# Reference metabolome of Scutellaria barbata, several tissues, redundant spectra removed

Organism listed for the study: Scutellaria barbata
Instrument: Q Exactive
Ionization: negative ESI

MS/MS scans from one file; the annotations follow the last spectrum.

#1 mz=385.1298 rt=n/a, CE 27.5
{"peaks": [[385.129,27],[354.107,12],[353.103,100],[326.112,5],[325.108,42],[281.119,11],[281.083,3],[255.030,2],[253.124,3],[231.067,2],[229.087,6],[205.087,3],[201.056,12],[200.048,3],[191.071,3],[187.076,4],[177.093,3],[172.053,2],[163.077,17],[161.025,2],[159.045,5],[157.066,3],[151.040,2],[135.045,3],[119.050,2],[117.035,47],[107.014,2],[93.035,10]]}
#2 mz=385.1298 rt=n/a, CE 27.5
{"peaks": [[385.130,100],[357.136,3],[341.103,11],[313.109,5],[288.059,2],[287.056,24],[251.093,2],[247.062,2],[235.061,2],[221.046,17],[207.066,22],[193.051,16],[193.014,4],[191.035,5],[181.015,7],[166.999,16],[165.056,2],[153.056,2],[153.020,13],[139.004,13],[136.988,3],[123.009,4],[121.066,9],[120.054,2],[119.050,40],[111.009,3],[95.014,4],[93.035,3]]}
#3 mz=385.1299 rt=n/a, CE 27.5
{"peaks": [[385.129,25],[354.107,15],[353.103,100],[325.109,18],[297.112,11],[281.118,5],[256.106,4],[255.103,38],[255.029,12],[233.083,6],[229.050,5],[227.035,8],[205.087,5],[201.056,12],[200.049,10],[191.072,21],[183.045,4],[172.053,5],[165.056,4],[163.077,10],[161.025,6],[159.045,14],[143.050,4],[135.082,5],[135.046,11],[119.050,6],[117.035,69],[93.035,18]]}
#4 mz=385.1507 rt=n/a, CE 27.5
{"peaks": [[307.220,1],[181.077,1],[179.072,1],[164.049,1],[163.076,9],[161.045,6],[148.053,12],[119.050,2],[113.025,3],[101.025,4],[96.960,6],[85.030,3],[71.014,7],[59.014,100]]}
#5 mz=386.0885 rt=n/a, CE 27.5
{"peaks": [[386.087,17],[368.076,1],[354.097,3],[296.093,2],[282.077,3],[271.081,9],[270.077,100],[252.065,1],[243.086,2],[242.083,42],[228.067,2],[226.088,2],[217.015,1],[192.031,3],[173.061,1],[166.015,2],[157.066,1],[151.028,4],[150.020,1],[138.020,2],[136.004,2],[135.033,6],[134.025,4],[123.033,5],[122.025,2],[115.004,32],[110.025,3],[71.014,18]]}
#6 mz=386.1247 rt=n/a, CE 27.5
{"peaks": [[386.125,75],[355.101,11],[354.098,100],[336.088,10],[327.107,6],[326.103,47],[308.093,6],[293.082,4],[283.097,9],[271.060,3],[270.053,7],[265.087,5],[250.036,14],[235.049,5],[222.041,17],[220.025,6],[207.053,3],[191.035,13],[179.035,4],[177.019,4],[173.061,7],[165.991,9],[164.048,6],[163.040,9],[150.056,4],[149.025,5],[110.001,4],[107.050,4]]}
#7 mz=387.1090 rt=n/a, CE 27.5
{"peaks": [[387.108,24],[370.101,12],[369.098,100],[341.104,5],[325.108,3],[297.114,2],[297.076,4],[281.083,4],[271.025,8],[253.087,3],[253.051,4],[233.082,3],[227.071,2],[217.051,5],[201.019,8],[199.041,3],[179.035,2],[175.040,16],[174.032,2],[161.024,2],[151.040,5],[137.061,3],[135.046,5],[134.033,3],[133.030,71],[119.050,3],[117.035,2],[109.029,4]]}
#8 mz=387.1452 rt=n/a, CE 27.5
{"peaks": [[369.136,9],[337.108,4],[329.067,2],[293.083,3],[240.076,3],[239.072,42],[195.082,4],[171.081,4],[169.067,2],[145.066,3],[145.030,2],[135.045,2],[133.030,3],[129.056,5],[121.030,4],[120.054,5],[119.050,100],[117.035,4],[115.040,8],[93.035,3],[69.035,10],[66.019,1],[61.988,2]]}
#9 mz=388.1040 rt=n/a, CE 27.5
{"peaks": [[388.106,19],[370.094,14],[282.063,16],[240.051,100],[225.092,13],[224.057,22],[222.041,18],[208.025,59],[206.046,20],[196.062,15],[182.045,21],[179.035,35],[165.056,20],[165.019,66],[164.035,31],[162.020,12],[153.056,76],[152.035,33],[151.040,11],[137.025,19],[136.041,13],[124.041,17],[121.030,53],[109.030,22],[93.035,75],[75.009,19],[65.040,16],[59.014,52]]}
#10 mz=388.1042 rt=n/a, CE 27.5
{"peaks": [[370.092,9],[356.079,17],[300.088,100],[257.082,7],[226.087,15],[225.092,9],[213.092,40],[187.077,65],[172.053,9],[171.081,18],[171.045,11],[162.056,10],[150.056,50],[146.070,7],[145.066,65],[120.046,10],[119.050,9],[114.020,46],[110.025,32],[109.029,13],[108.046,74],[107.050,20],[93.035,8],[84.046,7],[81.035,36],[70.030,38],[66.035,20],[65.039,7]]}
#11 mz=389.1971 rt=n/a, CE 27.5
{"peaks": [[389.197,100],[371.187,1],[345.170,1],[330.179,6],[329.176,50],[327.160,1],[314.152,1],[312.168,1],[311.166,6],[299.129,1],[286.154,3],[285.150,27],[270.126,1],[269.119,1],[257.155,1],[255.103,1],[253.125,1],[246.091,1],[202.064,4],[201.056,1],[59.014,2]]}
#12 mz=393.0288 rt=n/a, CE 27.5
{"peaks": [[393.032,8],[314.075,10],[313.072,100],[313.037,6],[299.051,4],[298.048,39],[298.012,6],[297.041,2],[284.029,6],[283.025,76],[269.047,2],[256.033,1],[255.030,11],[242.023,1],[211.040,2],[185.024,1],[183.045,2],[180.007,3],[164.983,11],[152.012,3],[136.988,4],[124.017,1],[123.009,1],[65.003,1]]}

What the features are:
1 (385.1298): Ion formula C21H21O7-; adduct and structure open.
Peak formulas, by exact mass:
  93.035 = C6H5O-
  117.035 = C8H5O-
  159.045 = C10H7O2-
  163.077 = C10H11O2-
  187.076 = C12H11O2- (loss of C9H10O5)
  201.056 = C12H9O3- (loss of C9H12O4)
  229.087 = C14H13O3- (loss of C7H8O4)
  281.119 = C18H17O3- (loss of C3H4O4)
  325.108 = C19H17O5- (loss of C2H4O2)
  353.103 = C20H17O6- (loss of CH4O)
  385.129 = C21H21O7- precursor
2 (385.1298): Ion C21H21O7-, likely [M-H]- of C21H22O7; structure open.
Peak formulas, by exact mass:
  93.035 = C6H5O-
  95.014 = C5H3O2-
  111.009 = C5H3O3-
  119.050 = C8H7O-
  121.066 = C8H9O-
  153.020 = C7H5O4-
  153.056 = C8H9O3-
  165.056 = C9H9O3-
  181.015 = C8H5O5-
  191.035 = C10H7O4- (loss of C11H14O3)
  193.014 = C9H5O5- (loss of C12H16O2)
  193.051 = C10H9O4- (loss of C11H12O3)
  207.066 = C11H11O4- (loss of C10H10O3)
  221.046 = C11H9O5- (loss of C10H12O2)
  235.061 = C12H11O5- (loss of C9H10O2)
  247.062 = C13H11O5- (loss of C8H10O2)
  251.093 = C13H15O5- (loss of C8H6O2)
  287.056 = C15H11O6- (loss of C6H10O)
  313.109 = C18H17O5- (loss of C3H4O2)
  341.103 = C19H17O6- (loss of C2H4O)
  357.136 = C20H21O6- (loss of CO)
  385.130 = C21H21O7- precursor
3 (385.1299): Ion formula C21H21O7-; adduct and structure open.
Peak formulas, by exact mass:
  93.035 = C6H5O-
  117.035 = C8H5O-
  119.050 = C8H7O-
  135.046 = C8H7O2-
  135.082 = C9H11O-
  143.050 = C10H7O-
  159.045 = C10H7O2-
  161.025 = C9H5O3-
  163.077 = C10H11O2-
  183.045 = C12H7O2-
  191.072 = C11H11O3- (loss of C10H10O4)
  201.056 = C12H9O3- (loss of C9H12O4)
  205.087 = C12H13O3- (loss of C9H8O4)
  227.035 = C13H7O4- (loss of C8H14O3)
  229.050 = C13H9O4- (loss of C8H12O3)
  233.083 = C13H13O4- (loss of C8H8O3)
  255.103 = C16H15O3- (loss of C5H6O4)
  325.109 = C19H17O5- (loss of C2H4O2)
  353.103 = C20H17O6- (loss of CH4O)
  385.129 = C21H21O7- precursor
4 (385.1507): Ion formula C18H25O9-; adduct and structure open.
Peak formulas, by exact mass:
  59.014 = C2H3O2-
  71.014 = C3H3O2-
  148.053 = C9H8O2-•
  161.045 = C6H9O5-
  163.076 = C10H11O2-
5 (386.0885): Ion formula C19H16NO8-; adduct and structure open.
Peak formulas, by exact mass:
  71.014 = C3H3O2-
  115.004 = C4H3O4-
  134.025 = C7H4NO2-
  242.083 = C14H12NO3- (loss of C5H4O5)
  270.077 = C15H12NO4- (loss of C4H4O4)
  386.087 = C19H16NO8- precursor
6 (386.1247): Tentative composition C20H20NO7-.
Peak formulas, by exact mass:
  149.025 = C8H5O3-
  150.056 = C8H8NO2-
  163.040 = C9H7O3-
  173.061 = C11H9O2-
  191.035 = C10H7O4- (loss of C10H13NO3)
  220.025 = C10H6NO5- (loss of C10H14O2)
  222.041 = C10H8NO5- (loss of C10H12O2)
  250.036 = C11H8NO6- (loss of C9H12O)
  265.087 = C17H13O3- (loss of C3H7NO4)
  283.097 = C17H15O4- (loss of C3H5NO3)
  308.093 = C18H14NO4- (loss of C2H6O3)
  326.103 = C18H16NO5- (loss of C2H4O2)
  336.088 = C19H14NO5- (loss of CH6O2)
  354.098 = C19H16NO6- (loss of CH4O)
  386.125 = C20H20NO7- precursor
7 (387.1090): Ion formula C20H19O8-; adduct and structure open.
Peak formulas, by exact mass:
  109.029 = C6H5O2-
  133.030 = C8H5O2-
  135.046 = C8H7O2-
  151.040 = C8H7O3-
  175.040 = C10H7O3-
  217.051 = C12H9O4- (loss of C8H10O4)
  253.051 = C15H9O4- (loss of C5H10O4)
  297.076 = C17H13O5- (loss of C3H6O3)
  341.104 = C19H17O6- (loss of CH2O2)
  369.098 = C20H17O7- (loss of H2O)
  387.108 = C20H19O8- precursor
8 (387.1452): Ion C21H23O7-, likely [M-H]- of C21H24O7; structure open.
Peak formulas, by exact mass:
  69.035 = C4H5O-
  115.040 = C5H7O3-
  119.050 = C8H7O-
  129.056 = C6H9O3-
  171.081 = C12H11O-
  239.072 = C15H11O3- (loss of C6H12O4)
  337.108 = C20H17O5- (loss of CH6O2)
  369.136 = C21H21O6- (loss of H2O)
9 (388.1040): Ion C19H18NO8-, likely [M-H]- of C19H19NO8; structure open.
Peak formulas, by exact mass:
  59.014 = C2H3O2-
  65.040 = C5H5-
  75.009 = C2H3O3-
  93.035 = C6H5O-
  109.030 = C6H5O2-
  121.030 = C7H5O2-
  124.041 = C6H6NO2-
  136.041 = C7H6NO2-
  137.025 = C7H5O3-
  151.040 = C8H7O3-
  152.035 = C7H6NO3-
  153.056 = C8H9O3-
  164.035 = C8H6NO3-
  165.019 = C8H5O4-
  165.056 = C9H9O3-
  179.035 = C9H7O4-
  182.045 = C8H8NO4-
  196.062 = C9H10NO4- (loss of C10H8O4)
  206.046 = C10H8NO4- (loss of C9H10O4)
  208.025 = C9H6NO5- (loss of C10H12O3)
  222.041 = C10H8NO5- (loss of C9H10O3)
  224.057 = C10H10NO5- (loss of C9H8O3)
  225.092 = C15H13O2- (loss of C4H5NO6)
  240.051 = C10H10NO6- (loss of C9H8O2)
  282.063 = C12H12NO7- (loss of C7H6O)
  370.094 = C19H16NO7- (loss of H2O)
  388.106 = C19H18NO8- precursor
10 (388.1042): Ion C19H18NO8-, likely [M-H]- of C19H19NO8; structure open.
Peak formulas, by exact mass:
  65.039 = C5H5-
  66.035 = C4H4N-
  70.030 = C3H4NO-
  81.035 = C5H5O-
  84.046 = C4H6NO-
  93.035 = C6H5O-
  107.050 = C7H7O-
  108.046 = C6H6NO-
  109.029 = C6H5O2-
  110.025 = C5H4NO2-
  114.020 = C4H4NO3-
  119.050 = C8H7O-
  120.046 = C7H6NO-
  145.066 = C10H9O-
  150.056 = C8H8NO2-
  162.056 = C9H8NO2-
  171.045 = C11H7O2-
  171.081 = C12H11O-
  187.077 = C12H11O2-
  213.092 = C14H13O2- (loss of C5H5NO6)
  225.092 = C15H13O2- (loss of C4H5NO6)
  226.087 = C14H12NO2- (loss of C5H6O6)
  257.082 = C15H13O4- (loss of C4H5NO4)
  300.088 = C16H14NO5- (loss of C3H4O3)
  356.079 = C18H14NO7- (loss of CH4O)
11 (389.1971): Ion formula C22H29O6-; adduct and structure open.
Peak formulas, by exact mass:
  59.014 = C2H3O2-
  285.150 = C18H21O3- (loss of C4H8O3)
  311.166 = C20H23O3- (loss of C2H6O3)
  329.176 = C20H25O4- (loss of C2H4O2)
  389.197 = C22H29O6- precursor
12 (393.0288): Ion C17H13O9S-, likely [M-H]- of C17H14O9S; structure open.
Peak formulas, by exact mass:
  298.048 = C16H10O6-•
  313.072 = C17H13O6- (loss of SO3)
  393.032 = C17H13O9S- precursor
